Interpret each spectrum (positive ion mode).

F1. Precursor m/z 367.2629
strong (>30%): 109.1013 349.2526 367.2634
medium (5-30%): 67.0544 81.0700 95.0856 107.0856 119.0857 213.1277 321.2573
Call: Tentative composition C25H35O2+. (p = 0.81). tR 6.5 min.
Fragment ions: 67.0544 = C5H7+ | 81.0700 = C6H9+ | 95.0856 = C7H11+ | 107.0856 = C8H11+ | 109.1013 = C8H13+ | 119.0857 = C9H11+ | 213.1277 = C15H17O+ (loss of C10H18O) | 321.2573 = C24H33+ (loss of CH2O2) | 349.2526 = C25H33O+ (loss of H2O) | 367.2634 = precursor

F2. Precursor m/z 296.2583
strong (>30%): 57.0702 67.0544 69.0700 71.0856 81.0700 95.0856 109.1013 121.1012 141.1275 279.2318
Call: The ion is C18H34NO2+. (p = 1.00). tR 6.5 min.
Fragment ions: 57.0702 = C4H9+ | 67.0544 = C5H7+ | 69.0700 = C5H9+ | 71.0856 = C5H11+ | 81.0700 = C6H9+ | 95.0856 = C7H11+ | 109.1013 = C8H13+ (loss of C10H21NO2) | 121.1012 = C9H13+ (loss of C9H21NO2) | 141.1275 = C9H17O+ (loss of C9H17NO) | 279.2318 = C18H31O2+ (loss of NH3)

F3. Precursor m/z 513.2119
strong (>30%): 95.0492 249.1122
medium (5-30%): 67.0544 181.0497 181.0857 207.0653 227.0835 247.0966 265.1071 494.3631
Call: The ion is C28H33O9+. (p = 1.00). tR 6.5 min.
Candidates for C28H32O9 [M+H]+, with the chance of each: 0.30 Bisvertinolone, CC=CC=CC(=O)C1=C(O)C2(C)C3C(C(=O)C=CC=CC)=C(O)C(C)=C(O)C3(C)OC2(O)C(C)(O)C1=O | 0.70 something else
Fragment ions: 67.0544 = C5H7+ | 95.0492 = C6H7O+ | 181.0497 = C9H9O4+ | 181.0857 = C10H13O3+ | 207.0653 = C11H11O4+ | 247.0966 = C14H15O4+ | 249.1122 = C14H17O4+ | 265.1071 = C14H17O5+

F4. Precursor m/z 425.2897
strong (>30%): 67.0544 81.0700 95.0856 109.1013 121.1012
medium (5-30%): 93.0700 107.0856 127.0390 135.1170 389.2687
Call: The ion is C24H41O6+. (p = 1.00). tR 6.5 min.
Fragment ions: 67.0544 = C5H7+ | 81.0700 = C6H9+ | 93.0700 = C7H9+ | 95.0856 = C7H11+ | 107.0856 = C8H11+ | 109.1013 = C8H13+ | 121.1012 = C9H13+ | 127.0390 = C6H7O3+ | 135.1170 = C10H15+ | 389.2687 = C24H37O4+ (loss of 2 H2O)

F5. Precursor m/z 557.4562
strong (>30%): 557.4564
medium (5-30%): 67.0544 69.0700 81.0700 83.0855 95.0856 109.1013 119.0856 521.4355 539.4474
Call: The ion is C36H61O4+. Likely class: Fatty Acyls. (p = 1.00). tR 6.5 min.
Fragment ions: 67.0544 = C5H7+ | 69.0700 = C5H9+ | 81.0700 = C6H9+ | 83.0855 = C6H11+ | 95.0856 = C7H11+ | 109.1013 = C8H13+ | 119.0856 = C9H11+ | 521.4355 = C36H57O2+ (loss of 2 H2O) | 539.4474 = C36H59O3+ (loss of H2O) | 557.4564 = precursor

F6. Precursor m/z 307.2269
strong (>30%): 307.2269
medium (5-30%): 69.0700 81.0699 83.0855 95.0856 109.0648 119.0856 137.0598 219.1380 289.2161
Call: The ion is C19H31O3+. (p = 1.00). tR 6.5 min.
Fragment ions: 69.0700 = C5H9+ | 81.0699 = C6H9+ | 83.0855 = C6H11+ | 95.0856 = C7H11+ | 109.0648 = C7H9O+ (loss of C12H22O2) | 119.0856 = C9H11+ (loss of C10H20O3) | 137.0598 = C8H9O2+ (loss of C11H22O) | 219.1380 = C14H19O2+ (loss of C5H12O) | 289.2161 = C19H29O2+ (loss of H2O) | 307.2269 = precursor

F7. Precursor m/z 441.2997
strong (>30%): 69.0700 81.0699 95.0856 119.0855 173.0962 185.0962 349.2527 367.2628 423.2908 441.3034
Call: Unknown. tR 6.6 min.

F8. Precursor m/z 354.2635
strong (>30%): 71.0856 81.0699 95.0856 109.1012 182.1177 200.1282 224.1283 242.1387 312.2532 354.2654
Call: The ion is C20H36NO4+. (p = 0.98). tR 6.6 min.
Fragment ions: 71.0856 = C5H11+ | 81.0699 = C6H9+ | 95.0856 = C7H11+ | 109.1012 = C8H13+ | 182.1177 = C10H16NO2+ (loss of C10H20O2) | 200.1282 = C10H18NO3+ (loss of C10H18O) | 224.1283 = C12H18NO3+ (loss of C8H18O) | 242.1387 = C12H20NO4+ (loss of C8H16) | 312.2532 = C18H34NO3+ (loss of C2H2O) | 354.2654 = precursor

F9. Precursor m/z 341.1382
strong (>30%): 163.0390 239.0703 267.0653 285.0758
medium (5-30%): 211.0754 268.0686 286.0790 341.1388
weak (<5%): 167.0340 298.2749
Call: The ion is C20H21O5+. (p = 0.98). tR 6.6 min.
Fragment ions: 163.0390 = C9H7O3+ (loss of C11H14O2) | 167.0340 = C8H7O4+ (loss of C12H14O) | 211.0754 = C14H11O2+ (loss of C6H10O3) | 239.0703 = C15H11O3+ (loss of C5H10O2) | 267.0653 = C16H11O4+ (loss of C4H10O) | 285.0758 = C16H13O5+ (loss of C4H8) | 341.1388 = precursor

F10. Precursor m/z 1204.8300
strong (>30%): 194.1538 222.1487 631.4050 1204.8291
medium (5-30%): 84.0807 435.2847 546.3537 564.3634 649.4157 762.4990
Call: Level 3: C61H109N11O13 | [M+H]+ | Leucinostatin B or isomer | C1(C)CC(C(=O)NC(CC(C)CC(O)CC(=O)CC)C(=O)NC(C(=O)NC(C)(C)C(=O)NC(CC(C)C)C(=O)NC(CC(C)C)C(=O)NC(C)(C)C(=O)NC(C)(C)C(=O)NCCC(=O)NC(C)CNC)C(O)C(C)C)N(C(=O)C=CC(C)CC)C1. (Organic acids and derivatives / Carboxylic acids and derivatives). tR 6.6 min.
Fragment ions: 84.0807 = C5H10N+ | 194.1538 = C12H20NO+ | 222.1487 = C13H20NO2+ | 435.2847 = C24H39N2O5+ | 1204.8291 = precursor

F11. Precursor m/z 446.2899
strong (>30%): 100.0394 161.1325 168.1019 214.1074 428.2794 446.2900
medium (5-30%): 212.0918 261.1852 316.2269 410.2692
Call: The ion is C26H40NO5+. (p = 1.00). tR 6.6 min.
Fragment ions: 100.0394 = C4H6NO2+ | 161.1325 = C12H17+ | 168.1019 = C9H14NO2+ | 212.0918 = C10H14NO4+ | 214.1074 = C10H16NO4+ | 261.1852 = C17H25O2+ (loss of C9H15NO3) | 316.2269 = C20H30NO2+ (loss of C6H10O3) | 410.2692 = C26H36NO3+ (loss of 2 H2O) | 428.2794 = C26H38NO4+ (loss of H2O) | 446.2900 = precursor

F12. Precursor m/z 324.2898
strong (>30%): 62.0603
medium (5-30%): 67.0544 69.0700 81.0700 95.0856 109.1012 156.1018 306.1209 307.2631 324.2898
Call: [M+H]+ of NAE 18:2, C20H37NO2. (p = 0.94). tR 6.6 min.
Fragment ions: 62.0603 = C2H8NO+ | 67.0544 = C5H7+ | 69.0700 = C5H9+ | 81.0700 = C6H9+ | 95.0856 = C7H11+ | 109.1012 = C8H13+ | 156.1018 = C8H14NO2+ (loss of C12H24) | 307.2631 = C20H35O2+ (loss of NH3) | 324.2898 = precursor

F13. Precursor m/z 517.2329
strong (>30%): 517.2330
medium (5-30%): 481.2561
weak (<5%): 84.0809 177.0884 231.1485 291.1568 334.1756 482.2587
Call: C27H39ClNaO6+; most likely C27H39ClO6 as [M+Na]+. No structure assigned. (p = 0.97). tR 6.6 min.
Fragment ions: 481.2561 = C27H38NaO6+ (loss of HCl) | 517.2330 = precursor

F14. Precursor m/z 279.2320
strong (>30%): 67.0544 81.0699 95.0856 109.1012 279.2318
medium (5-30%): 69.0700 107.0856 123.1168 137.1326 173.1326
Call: The ion is C18H31O2+. Likely class: Fatty Acyls. (p = 1.00). tR 6.6 min.
Fragment ions: 67.0544 = C5H7+ | 69.0700 = C5H9+ | 81.0699 = C6H9+ (loss of C12H22O2) | 95.0856 = C7H11+ (loss of C11H20O2) | 107.0856 = C8H11+ (loss of C10H20O2) | 109.1012 = C8H13+ (loss of C10H18O2) | 123.1168 = C9H15+ (loss of C9H16O2) | 137.1326 = C10H17+ (loss of C8H14O2) | 279.2318 = precursor

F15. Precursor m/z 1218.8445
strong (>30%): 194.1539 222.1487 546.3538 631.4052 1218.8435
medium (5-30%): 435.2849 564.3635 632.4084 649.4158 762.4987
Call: Level 2: Leucinostatin A | C62H111N11O13 | [M+H]+ | CC(C)(NC(=O)C(CC(C)C)NC(=O)C(CC(C)C)NC(=O)C(C)(C)NC(=O)C(NC(=O)C(CC(C)CC(O)CC(=O)CC)NC(=O)C1CC(C)CN1C(=O)C=CC(C)CC)C(O)C(C)C)C(=O)NC(C)(C)C(=O)NCCC(=O)NC(C)CN(C)C A positional isomer or stereoisomer could give the same spectrum. tR 6.7 min.
Fragment ions: 194.1539 = C12H20NO+ | 222.1487 = C13H20NO2+ | 435.2849 = C24H39N2O5+ | 1218.8435 = precursor

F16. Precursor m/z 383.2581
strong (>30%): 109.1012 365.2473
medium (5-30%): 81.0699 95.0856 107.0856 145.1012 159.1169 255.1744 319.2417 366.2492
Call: The ion is C25H35O3+. Likely class: Prenol lipids. (p = 1.00). tR 6.7 min.
Fragment ions: 81.0699 = C6H9+ | 95.0856 = C7H11+ | 107.0856 = C8H11+ | 109.1012 = C8H13+ | 145.1012 = C11H13+ | 159.1169 = C12H15+ | 255.1744 = C18H23O+ (loss of C7H12O2) | 319.2417 = C24H31+ (loss of CH2O2 + H2O) | 365.2473 = C25H33O2+ (loss of H2O)

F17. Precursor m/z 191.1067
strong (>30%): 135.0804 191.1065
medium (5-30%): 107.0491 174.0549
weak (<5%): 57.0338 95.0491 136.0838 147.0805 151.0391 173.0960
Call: The ion is C12H15O2+. (p = 1.00). tR 6.7 min.
Fragment ions: 57.0338 = C3H5O+ (loss of C9H10O) | 107.0491 = C7H7O+ (loss of C5H8O) | 135.0804 = C9H11O+ (loss of C3H4O) | 147.0805 = C10H11O+ (loss of C2H4O) | 191.1065 = precursor

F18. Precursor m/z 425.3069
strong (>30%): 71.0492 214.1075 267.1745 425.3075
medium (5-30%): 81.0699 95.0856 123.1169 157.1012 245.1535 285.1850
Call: The ion is C28H41O3+. (p = 0.93). tR 6.7 min.
Fragment ions: 71.0492 = C4H7O+ | 81.0699 = C6H9+ | 95.0856 = C7H11+ | 123.1169 = C9H15+ | 157.1012 = C12H13+ | 245.1535 = C16H21O2+ (loss of C12H20O) | 267.1745 = C19H23O+ (loss of C9H18O2) | 285.1850 = C19H25O2+ (loss of C9H16O) | 425.3075 = precursor

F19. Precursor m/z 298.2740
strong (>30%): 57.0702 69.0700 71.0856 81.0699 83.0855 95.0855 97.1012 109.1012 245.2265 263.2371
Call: The ion is C18H36NO2+. (p = 1.00). tR 6.8 min.
Fragment ions: 57.0702 = C4H9+ | 69.0700 = C5H9+ | 71.0856 = C5H11+ | 81.0699 = C6H9+ | 83.0855 = C6H11+ | 95.0855 = C7H11+ | 97.1012 = C7H13+ | 109.1012 = C8H13+ (loss of C10H23NO2) | 245.2265 = C18H29+ (loss of 2 H2O + NH3) | 263.2371 = C18H31O+ (loss of H2O + NH3)

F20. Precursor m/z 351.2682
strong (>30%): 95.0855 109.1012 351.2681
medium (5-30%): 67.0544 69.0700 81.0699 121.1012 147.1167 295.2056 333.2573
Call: The ion is C25H35O+. Likely class: Prenol lipids. (p = 1.00). tR 6.8 min.
Fragment ions: 67.0544 = C5H7+ | 69.0700 = C5H9+ | 81.0699 = C6H9+ | 95.0855 = C7H11+ | 109.1012 = C8H13+ | 121.1012 = C9H13+ | 147.1167 = C11H15+ | 295.2056 = C21H27O+ (loss of C4H8) | 333.2573 = C25H33+ (loss of H2O) | 351.2681 = precursor

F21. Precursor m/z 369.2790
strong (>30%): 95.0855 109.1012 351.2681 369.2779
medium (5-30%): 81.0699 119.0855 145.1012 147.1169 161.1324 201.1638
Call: The ion is C25H37O2+. (p = 1.00). tR 6.8 min.
Fragment ions: 81.0699 = C6H9+ | 95.0855 = C7H11+ | 109.1012 = C8H13+ | 119.0855 = C9H11+ | 145.1012 = C11H13+ | 147.1169 = C11H15+ | 161.1324 = C12H17+ | 201.1638 = C15H21+ (loss of C10H16O2) | 351.2681 = C25H35O+ (loss of H2O) | 369.2779 = precursor

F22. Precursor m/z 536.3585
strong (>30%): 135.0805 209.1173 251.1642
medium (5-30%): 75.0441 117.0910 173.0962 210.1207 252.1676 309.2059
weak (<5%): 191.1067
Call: C30H50NO7+; most likely C30H46O7 as [M+NH4]+. No structure assigned. (p = 0.97). tR 6.8 min.
Fragment ions: 75.0441 = C3H7O2+ | 117.0910 = C6H13O2+ | 135.0805 = C9H11O+ | 173.0962 = C12H13O+ | 191.1067 = C12H15O2+ | 209.1173 = C12H17O3+ | 251.1642 = C15H23O3+ | 309.2059 = C18H29O4+

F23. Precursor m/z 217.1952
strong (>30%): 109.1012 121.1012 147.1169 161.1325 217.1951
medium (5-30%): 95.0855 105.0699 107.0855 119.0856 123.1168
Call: The ion is C16H25+. (p = 1.00). tR 6.8 min.
Fragment ions: 95.0855 = C7H11+ (loss of C9H14) | 105.0699 = C8H9+ (loss of C8H16) | 107.0855 = C8H11+ (loss of C8H14) | 109.1012 = C8H13+ (loss of C8H12) | 119.0856 = C9H11+ (loss of C7H14) | 121.1012 = C9H13+ (loss of C7H12) | 123.1168 = C9H15+ (loss of C7H10) | 147.1169 = C11H15+ (loss of C5H10) | 161.1325 = C12H17+ (loss of C4H8) | 217.1951 = precursor

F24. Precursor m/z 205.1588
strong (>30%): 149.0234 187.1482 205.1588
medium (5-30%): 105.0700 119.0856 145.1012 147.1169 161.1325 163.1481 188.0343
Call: The ion is C14H21O+. (p = 1.00). tR 6.8 min.
Fragment ions: 105.0700 = C8H9+ (loss of C6H12O) | 119.0856 = C9H11+ (loss of C5H10O) | 145.1012 = C11H13+ (loss of C3H8O) | 147.1169 = C11H15+ (loss of C3H6O) | 161.1325 = C12H17+ (loss of C2H4O) | 163.1481 = C12H19+ (loss of C2H2O) | 187.1482 = C14H19+ (loss of H2O) | 205.1588 = precursor

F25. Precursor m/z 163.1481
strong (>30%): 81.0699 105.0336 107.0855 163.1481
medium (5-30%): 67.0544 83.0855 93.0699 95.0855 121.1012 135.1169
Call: The ion is C12H19+. (p = 0.99). tR 6.8 min.
Fragment ions: 67.0544 = C5H7+ (loss of C7H12) | 81.0699 = C6H9+ (loss of C6H10) | 83.0855 = C6H11+ (loss of C6H8) | 93.0699 = C7H9+ (loss of C5H10) | 95.0855 = C7H11+ (loss of C5H8) | 107.0855 = C8H11+ (loss of C4H8) | 121.1012 = C9H13+ (loss of C3H6) | 135.1169 = C10H15+ (loss of C2H4) | 163.1481 = precursor

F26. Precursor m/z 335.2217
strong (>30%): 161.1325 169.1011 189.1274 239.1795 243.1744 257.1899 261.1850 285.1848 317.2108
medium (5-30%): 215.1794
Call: The ion is C20H31O4+. (p = 1.00). tR 6.8 min.
Fragment ions: 161.1325 = C12H17+ (loss of C8H14O4) | 169.1011 = C13H13+ (loss of C7H18O4) | 189.1274 = C13H17O+ (loss of C7H14O3) | 215.1794 = C16H23+ (loss of C4H8O4) | 239.1795 = C18H23+ (loss of C2H8O4) | 243.1744 = C17H23O+ (loss of C3H8O3) | 257.1899 = C18H25O+ (loss of C2H6O3) | 261.1850 = C17H25O2+ (loss of C3H6O2) | 285.1848 = C19H25O2+ (loss of CH6O2) | 317.2108 = C20H29O3+ (loss of H2O)

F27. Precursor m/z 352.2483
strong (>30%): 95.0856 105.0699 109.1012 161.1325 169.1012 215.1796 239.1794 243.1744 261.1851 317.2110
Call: C20H34NO4+; most likely C20H30O4 as [M+NH4]+. No structure assigned. (p = 0.97). tR 6.9 min.
Fragment ions: 95.0856 = C7H11+ | 105.0699 = C8H9+ | 109.1012 = C8H13+ | 161.1325 = C12H17+ (loss of C8H17NO4) | 169.1012 = C13H13+ (loss of C7H21NO4) | 215.1796 = C16H23+ (loss of C4H11NO4) | 239.1794 = C18H23+ (loss of C2H11NO4) | 243.1744 = C17H23O+ (loss of C3H11NO3) | 261.1851 = C17H25O2+ (loss of C3H9NO2) | 317.2110 = C20H29O3+ (loss of H2O + NH3)

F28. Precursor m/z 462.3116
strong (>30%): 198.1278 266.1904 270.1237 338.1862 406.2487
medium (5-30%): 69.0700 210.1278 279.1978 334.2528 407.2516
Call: echinulin, C29H39N3O2, [M+H]+, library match (level 2). SMILES C(Cc1cc(CC=C(C)C)c2[nH]c(C(C)(C)C=C)c(CC3NC(=O)C(C)NC3=O)c2c1)=C(C)C Stereochemistry is not determined. Class: Organic acids and derivatives > Carboxylic acids and derivatives. tR 6.9 min.
Fragment ions: 198.1278 = C14H16N+ | 210.1278 = C15H16N+ | 266.1904 = C19H24N+ (loss of C10H16N2O2) | 270.1237 = C15H16N3O2+ (loss of C14H24) | 279.1978 = C20H25N+• | 334.2528 = C24H32N+ (loss of C5H8N2O2) | 338.1862 = C20H24N3O2+ (loss of C9H16) | 406.2487 = C25H32N3O2+ (loss of C4H8)

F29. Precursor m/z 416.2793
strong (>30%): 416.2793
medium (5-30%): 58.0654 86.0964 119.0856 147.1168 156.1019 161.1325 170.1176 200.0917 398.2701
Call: C25H38NO4+; most likely C25H37NO4 as [M+H]+. No structure assigned. (p = 0.96). tR 6.9 min.
Candidates for C25H37NO4 [M+H]+, with the chance of each: 0.38 CC1CC(C)C2C(C=CC(C3(C)OC3C)C2C(=O)C2=C(O)C(C(C)C)N(C)C2=O)C1 | 0.05 CCC(C)C1C(=O)C(=C(O)C2C(C3OC3C)C(C)=CC3CCCC(C)C32)C(=O)N1C | 0.57 something else
Fragment ions: 58.0654 = C3H8N+ | 86.0964 = C5H12N+ | 119.0856 = C9H11+ | 147.1168 = C11H15+ | 156.1019 = C8H14NO2+ | 161.1325 = C12H17+ | 170.1176 = C9H16NO2+ | 200.0917 = C9H14NO4+ | 398.2701 = C25H36NO3+ (loss of H2O) | 416.2793 = precursor

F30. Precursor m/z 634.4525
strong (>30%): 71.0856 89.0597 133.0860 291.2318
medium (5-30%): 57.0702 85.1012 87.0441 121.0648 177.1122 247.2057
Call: [M+NH4]+, C33H60O10, CCCCCCCCCc1ccc(OCCOCCOCCOCCOCCOCCOCCOCCOCCO)cc1, Nonoxynol-9 [level 2]. tR 7.0 min.
Fragment ions: 57.0702 = C4H9+ (piece *CCCC) | 71.0856 = C5H11+ (piece *CCCCC) | 85.1012 = C6H13+ (piece *CCCCCC) | 87.0441 = C4H7O2+ | 89.0597 = C4H9O2+ (piece *CCOCCO) | 121.0648 = C8H9O+ | 133.0860 = C6H13O3+ (piece *CCOCCOCCO) | 177.1122 = C8H17O4+ (piece *CCOCCOCCOCCO) | 247.2057 = C17H27O+ (piece *CCOc1ccc(CCCCCCCCC)cc1) | 291.2318 = C19H31O2+ (piece *CCOCCOc1ccc(CCCCCCCCC)cc1)

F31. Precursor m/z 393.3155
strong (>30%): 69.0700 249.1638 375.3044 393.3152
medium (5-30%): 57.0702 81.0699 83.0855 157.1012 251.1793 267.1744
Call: The ion is C28H41O+. (p = 0.97). tR 7.1 min.
Fragment ions: 57.0702 = C4H9+ | 69.0700 = C5H9+ | 81.0699 = C6H9+ | 83.0855 = C6H11+ | 157.1012 = C12H13+ | 249.1638 = C19H21+ (loss of C9H20O) | 251.1793 = C19H23+ (loss of C9H18O) | 267.1744 = C19H23O+ (loss of C9H18) | 375.3044 = C28H39+ (loss of H2O) | 393.3152 = precursor

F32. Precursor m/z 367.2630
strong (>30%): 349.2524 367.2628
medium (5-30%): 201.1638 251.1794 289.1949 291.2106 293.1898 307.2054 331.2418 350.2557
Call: The ion is C25H35O2+. (p = 1.00). tR 7.1 min.
Fragment ions: 201.1638 = C15H21+ (loss of C10H14O2) | 251.1794 = C19H23+ (loss of C6H12O2) | 289.1949 = C22H25+ (loss of C3H10O2) | 291.2106 = C22H27+ (loss of C3H8O2) | 293.1898 = C21H25O+ (loss of C4H10O) | 307.2054 = C22H27O+ (loss of C3H8O) | 331.2418 = C25H31+ (loss of 2 H2O) | 349.2524 = C25H33O+ (loss of H2O) | 367.2628 = precursor

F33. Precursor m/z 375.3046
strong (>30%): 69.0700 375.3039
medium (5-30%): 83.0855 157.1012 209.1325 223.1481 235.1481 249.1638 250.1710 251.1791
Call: The ion is C28H39+. (p = 1.00). tR 7.1 min.
Fragment ions: 69.0700 = C5H9+ | 83.0855 = C6H11+ | 157.1012 = C12H13+ | 209.1325 = C16H17+ (loss of C12H22) | 223.1481 = C17H19+ (loss of C11H20) | 235.1481 = C18H19+ (loss of C10H20) | 249.1638 = C19H21+ (loss of C9H18) | 250.1710 = C19H22+• | 251.1791 = C19H23+ (loss of C9H16) | 375.3039 = precursor

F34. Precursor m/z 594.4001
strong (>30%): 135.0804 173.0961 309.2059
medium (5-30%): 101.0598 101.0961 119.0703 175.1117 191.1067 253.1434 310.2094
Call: C33H56NO8+; most likely C33H52O8 as [M+NH4]+. No structure assigned. Likely class: Benzene and substituted derivatives. (p = 0.99). tR 7.1 min.
Candidates for C33H52O8 [M+NH4]+, with the chance of each: 0.21 CCCCOCCOCC(O)COc1ccc(C(C)(C)c2ccc(OCC(O)COCCOCCCC)cc2)cc1 (in silico) | 0.79 something else
Fragment ions: 101.0598 = C5H9O2+ | 101.0961 = C6H13O+ | 119.0703 = C5H11O3+ | 135.0804 = C9H11O+ | 173.0961 = C12H13O+ | 175.1117 = C12H15O+ | 191.1067 = C12H15O2+ | 253.1434 = C14H21O4+ | 309.2059 = C18H29O4+

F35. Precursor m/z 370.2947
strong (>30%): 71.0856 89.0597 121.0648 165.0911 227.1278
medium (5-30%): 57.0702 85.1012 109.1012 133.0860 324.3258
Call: C21H40NO4+; most likely C21H36O4 as [M+NH4]+. No structure assigned. Likely class: Phenol ethers. (p = 0.94). tR 7.1 min.
Candidates for C21H36O4 [M+NH4]+, with the chance of each: 0.30 CCCCCCC(C)(C)c1ccc(OCCOCCOCCO)cc1 | 0.70 something else
Fragment ions: 57.0702 = C4H9+ | 71.0856 = C5H11+ | 85.1012 = C6H13+ | 109.1012 = C8H13+ | 121.0648 = C8H9O+ | 165.0911 = C10H13O2+ | 227.1278 = C12H19O4+ (loss of C9H21N)

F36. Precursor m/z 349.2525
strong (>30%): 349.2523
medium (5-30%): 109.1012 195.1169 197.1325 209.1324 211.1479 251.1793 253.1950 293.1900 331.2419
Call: Tentative composition C25H33O+. (p = 0.81). tR 7.2 min.
Fragment ions: 109.1012 = C8H13+ | 195.1169 = C15H15+ (loss of C10H18O) | 197.1325 = C15H17+ (loss of C10H16O) | 209.1324 = C16H17+ (loss of C9H16O) | 211.1479 = C16H19+ (loss of C9H14O) | 251.1793 = C19H23+ (loss of C6H10O) | 253.1950 = C19H25+ (loss of C6H8O) | 293.1900 = C21H25O+ (loss of C4H8) | 331.2419 = C25H31+ (loss of H2O) | 349.2523 = precursor

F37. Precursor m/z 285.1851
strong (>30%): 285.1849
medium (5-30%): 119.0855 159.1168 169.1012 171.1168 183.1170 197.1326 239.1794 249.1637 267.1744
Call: The ion is C19H25O2+. (p = 1.00). tR 7.2 min.
Fragment ions: 119.0855 = C9H11+ (loss of C10H14O2) | 159.1168 = C12H15+ (loss of C7H10O2) | 169.1012 = C13H13+ (loss of C6H12O2) | 171.1168 = C13H15+ (loss of C6H10O2) | 183.1170 = C14H15+ (loss of C5H10O2) | 197.1326 = C15H17+ (loss of C4H8O2) | 239.1794 = C18H23+ (loss of CH2O2) | 249.1637 = C19H21+ (loss of 2 H2O) | 267.1744 = C19H23O+ (loss of H2O) | 285.1849 = precursor

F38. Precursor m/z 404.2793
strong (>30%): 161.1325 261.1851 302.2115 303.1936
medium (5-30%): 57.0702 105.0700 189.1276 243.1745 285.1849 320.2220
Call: Tentative composition C24H38NO4+. Another ion of the same compound would help confirm this. (p = 0.64). tR 7.2 min.
Fragment ions: 57.0702 = C4H9+ | 105.0700 = C8H9+ | 161.1325 = C12H17+ | 189.1276 = C13H17O+ | 243.1745 = C17H23O+ (loss of C7H15NO3) | 261.1851 = C17H25O2+ (loss of C7H13NO2) | 285.1849 = C19H25O2+ (loss of C5H13NO2) | 302.2115 = C19H28NO2+ (loss of C5H10O2) | 320.2220 = C19H30NO3+ (loss of C5H8O)

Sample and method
Species: Alternaria
Instrument: Q Exactive
Method: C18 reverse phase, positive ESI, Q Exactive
Time: 3 weeks
Extract: ethyl acetate
Material: fungal culture extract
Title: Chemical and Genetic Fungal Diversity
MassIVE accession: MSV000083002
